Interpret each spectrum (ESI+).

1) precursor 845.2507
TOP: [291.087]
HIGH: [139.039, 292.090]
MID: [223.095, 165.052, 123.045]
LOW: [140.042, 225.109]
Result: Composition C40H45O20+; not identified further. Likely class: Flavonoids. Estimated probability 0.94. RT = 2.4 min.
Possible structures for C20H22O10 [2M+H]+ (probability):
  Oc1ccc(C2Oc3cc(OC4OCC(O)C(O)C4O)cc(O)c3CC2O)cc1O: 30%
  OCC1OC(Oc2cc(O)c3c(c2)OC(c2ccc(O)c(O)c2)C(O)C3)C(O)C1O: 8%
  none of these: 62%

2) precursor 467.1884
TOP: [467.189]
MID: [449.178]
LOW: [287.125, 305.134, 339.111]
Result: Composition C21H32NaO10+; not identified further. Estimated probability 0.94. RT = 2.7 min.
Possible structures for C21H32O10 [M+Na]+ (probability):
  C=C1C(=O)OC2C1CCC1(C)C(O)CCC(O)(COC3OC(CO)C(O)C(O)C3O)C21: 14%
  CC1C2(O)OC34CCC(C)C3(CC(=O)OCC14C)C2OC1OC(CO)C(O)C(O)C1O: 7%
  none of these: 79%

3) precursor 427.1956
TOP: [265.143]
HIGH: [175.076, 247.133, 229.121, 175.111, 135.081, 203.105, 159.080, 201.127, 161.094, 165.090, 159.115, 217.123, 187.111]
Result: C21H31O9+; most likely C21H30O9 as [M+H]+. No structure assigned. Estimated probability 0.89. RT = 2.8 min

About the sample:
Species: Homo sapiens
MS platform: maXis
Preparation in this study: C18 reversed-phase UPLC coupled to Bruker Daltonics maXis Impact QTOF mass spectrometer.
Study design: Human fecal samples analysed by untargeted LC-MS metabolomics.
Method: C18 reversed-phase UPLC, Bruker maXis Impact QTOF
Material: feces
Data set: ONR - Human- QTOF
Keywords: human, fecal
